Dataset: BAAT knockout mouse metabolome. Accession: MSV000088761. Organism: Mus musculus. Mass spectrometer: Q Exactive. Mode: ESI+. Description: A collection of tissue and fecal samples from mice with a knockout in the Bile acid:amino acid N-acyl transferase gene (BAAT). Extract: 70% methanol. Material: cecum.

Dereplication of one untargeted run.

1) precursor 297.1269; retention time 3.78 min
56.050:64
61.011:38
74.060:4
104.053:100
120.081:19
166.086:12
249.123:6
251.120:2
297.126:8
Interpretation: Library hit: H-Met-Phe-OH; C14H20N2O3S; [M+H]+; CSCCC(N)C(=O)NC(Cc1ccccc1)C(=O)O. Belongs to Carboxylic acids and derivatives.
Peak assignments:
56.050: C3H6N+
61.011: C2H5S+
74.060: C3H8NO+
104.053: C4H10NS+ (*C(N)CCSC)
120.081: C8H10N+ phenylalanine immonium
166.086: C9H12NO2+ (*NC(Cc1ccccc1)C(=O)O)
249.123: C13H17N2O3+ loss of CH4S
297.126: C14H21N2O3S+ precursor

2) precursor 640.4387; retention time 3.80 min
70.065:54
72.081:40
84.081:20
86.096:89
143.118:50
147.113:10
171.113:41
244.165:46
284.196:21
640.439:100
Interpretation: C31H58N7O7+; most likely C31H57N7O7 as [M+H]+. No structure assigned. (p = 1.00).
Peak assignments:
70.065: C4H8N+
72.081: C4H10N+
84.081: C5H10N+
86.096: C5H12N+
143.118: C7H15N2O+
147.113: C6H15N2O2+
171.113: C8H15N2O2+
244.165: C11H22N3O3+
284.196: C14H26N3O3+
640.439: C31H58N7O7+ precursor

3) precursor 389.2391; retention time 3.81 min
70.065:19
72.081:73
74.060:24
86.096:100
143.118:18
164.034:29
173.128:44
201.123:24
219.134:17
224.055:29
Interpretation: Ion formula probably C17H33N4O6+. (p = 0.69).
Peak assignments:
70.065: C4H8N+
72.081: C4H10N+
74.060: C3H8NO+
86.096: C5H12N+
143.118: C7H15N2O+
164.034: C8H6NO3+
173.128: C8H17N2O2+
201.123: C9H17N2O3+
219.134: C9H19N2O4+

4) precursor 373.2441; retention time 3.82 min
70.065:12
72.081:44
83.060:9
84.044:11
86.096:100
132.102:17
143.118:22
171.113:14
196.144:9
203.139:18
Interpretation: C17H33N4O5+; most likely C17H32N4O5 as [M+H]+. No structure assigned. (p = 0.85).
Peak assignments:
70.065: C4H8N+
72.081: C4H10N+
83.060: C4H7N2+
84.044: C4H6NO+
86.096: C5H12N+
132.102: C6H14NO2+
143.118: C7H15N2O+
171.113: C8H15N2O2+
196.144: C10H18N3O+
203.139: C9H19N2O3+

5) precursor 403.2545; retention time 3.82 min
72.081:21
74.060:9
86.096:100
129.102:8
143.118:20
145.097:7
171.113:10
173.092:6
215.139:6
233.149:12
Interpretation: C18H35N4O6+; most likely C18H34N4O6 as [M+H]+. No structure assigned. Class: Polypeptides. (p = 0.96).
Peak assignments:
72.081: C4H10N+
74.060: C3H8NO+
86.096: C5H12N+
129.102: C6H13N2O+
143.118: C7H15N2O+
145.097: C6H13N2O2+
171.113: C8H15N2O2+
173.092: C7H13N2O3+
215.139: C10H19N2O3+
233.149: C10H21N2O4+

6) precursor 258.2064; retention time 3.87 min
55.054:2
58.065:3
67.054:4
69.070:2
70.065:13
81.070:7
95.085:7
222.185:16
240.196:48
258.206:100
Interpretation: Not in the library, but it fragments like swainsonine (OC1CN2CCCC(O)C2C1O) offset by +84.0939 = +C6H12. (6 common, 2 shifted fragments) Formula C14H27NO3, [M+H]+. The link is tentative.
Peak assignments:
67.054: C5H7+
69.070: C5H9+
70.065: C4H8N+
81.070: C6H9+
222.185: C14H24NO+ loss of 2 H2O
240.196: C14H26NO2+ loss of H2O
258.206: C14H28NO3+ precursor

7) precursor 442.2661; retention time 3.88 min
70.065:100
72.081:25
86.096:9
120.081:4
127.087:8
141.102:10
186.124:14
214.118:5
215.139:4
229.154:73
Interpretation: C20H36N5O6+; most likely C20H35N5O6 as [M+H]+. No structure assigned. (p = 1.00).
Peak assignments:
70.065: C4H8N+
72.081: C4H10N+
86.096: C5H12N+
120.081: C8H10N+
127.087: C6H11N2O+
141.102: C7H13N2O+
186.124: C8H16N3O2+
214.118: C9H16N3O3+
215.139: C10H19N2O3+
229.154: C11H21N2O3+
Ranked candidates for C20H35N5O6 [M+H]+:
CCC(C)C(NC(=O)C1CCCN1C(=O)C(NC(=O)C(N)CC(N)=O)C(C)C)C(=O)O (in silico), p=0.10
CC(C)CC(NC(=O)C1CCCN1C(=O)C(NC(=O)C(N)CC(N)=O)C(C)C)C(=O)O (in silico), p=0.05
something else, p=0.85

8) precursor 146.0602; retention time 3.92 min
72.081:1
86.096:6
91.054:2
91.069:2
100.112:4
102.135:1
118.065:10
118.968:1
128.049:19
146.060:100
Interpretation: The ion is C9H8NO+. Class: Indoles and derivatives. May be an in-source fragment. (p = 1.00).
Peak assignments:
91.054: C7H7+ loss of C2HNO
118.065: C8H8N+ loss of CO
128.049: C9H6N+ loss of H2O
146.060: C9H8NO+ precursor

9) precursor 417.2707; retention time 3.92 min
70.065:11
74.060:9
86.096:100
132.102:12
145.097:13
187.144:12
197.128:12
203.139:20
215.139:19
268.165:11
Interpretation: C19H37N4O6+; most likely C19H36N4O6 as [M+H]+. No structure assigned. Class: Polypeptides. (p = 0.98).
Peak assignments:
70.065: C4H8N+
74.060: C3H8NO+
86.096: C5H12N+
132.102: C6H14NO2+
145.097: C6H13N2O2+
187.144: C9H19N2O2+
197.128: C10H17N2O2+
203.139: C9H19N2O3+
215.139: C10H19N2O3+
268.165: C13H22N3O3+

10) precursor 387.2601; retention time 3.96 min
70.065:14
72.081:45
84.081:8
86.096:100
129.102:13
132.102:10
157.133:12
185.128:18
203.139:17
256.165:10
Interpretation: C18H35N4O5+; most likely C18H34N4O5 as [M+H]+. No structure assigned. Class: Polypeptides. (p = 0.92).
Peak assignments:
70.065: C4H8N+
72.081: C4H10N+
84.081: C5H10N+
86.096: C5H12N+
129.102: C6H13N2O+
132.102: C6H14NO2+
157.133: C8H17N2O+
185.128: C9H17N2O2+
203.139: C9H19N2O3+
256.165: C12H22N3O3+
Ranked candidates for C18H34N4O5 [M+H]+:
CCC(C)C(N)C(=O)NC(C)C(=O)NC(C)C(=O)NC(C(=O)O)C(C)CC, p=0.05
CC(C)CC(N)C(=O)NC(C)C(=O)NC(C)C(=O)NC(CC(C)C)C(=O)O (in silico), p=0.04
CC(C)CC(NC(=O)C(C)NC(=O)C(CC(C)C)NC(=O)C(C)N)C(=O)O, p=0.04
something else, p=0.87

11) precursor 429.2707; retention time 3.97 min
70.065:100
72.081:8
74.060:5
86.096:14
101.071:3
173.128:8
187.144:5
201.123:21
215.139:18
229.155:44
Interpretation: C20H37N4O6+; most likely C20H36N4O6 as [M+H]+. No structure assigned. (p = 0.98).
Peak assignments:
70.065: C4H8N+
72.081: C4H10N+
74.060: C3H8NO+
86.096: C5H12N+
173.128: C8H17N2O2+
187.144: C9H19N2O2+
201.123: C9H17N2O3+
215.139: C10H19N2O3+
229.155: C11H21N2O3+
Ranked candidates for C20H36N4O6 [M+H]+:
CCC(C)C(NC(=O)C1CCCN1C(=O)C(NC(=O)C(N)C(C)O)C(C)C)C(=O)O (in silico), p=0.09
CC(C)CC(NC(=O)C1CCCN1C(=O)C(NC(=O)C(N)C(C)O)C(C)C)C(=O)O (in silico), p=0.03
something else, p=0.88

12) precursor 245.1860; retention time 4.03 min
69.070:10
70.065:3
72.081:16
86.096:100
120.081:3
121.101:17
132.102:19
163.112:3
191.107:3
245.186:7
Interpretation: C12H25N2O3+; most likely C12H24N2O3 as [M+H]+. No structure assigned. Class: Carboxylic acids and derivatives. (p = 0.95).
Peak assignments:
69.070: C5H9+
72.081: C4H10N+
86.096: C5H12N+
121.101: C9H13+
132.102: C6H14NO2+
245.186: C12H25N2O3+ precursor
Ranked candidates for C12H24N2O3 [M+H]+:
Isoleucylisoleucine, CCC(C)C(N)C(=O)NC(C(=O)O)C(C)CC, p=0.06
Leucylleucine, CC(C)CC(N)C(=O)NC(CC(C)C)C(=O)O, p=0.05
H-Leu-Ile-OH, CCC(C)C(NC(=O)C(N)CC(C)C)C(=O)O, p=0.05
H-Ile-Leu-OH, CCC(C)C(N)C(=O)NC(CC(C)C)C(=O)O, p=0.04
something else, p=0.80
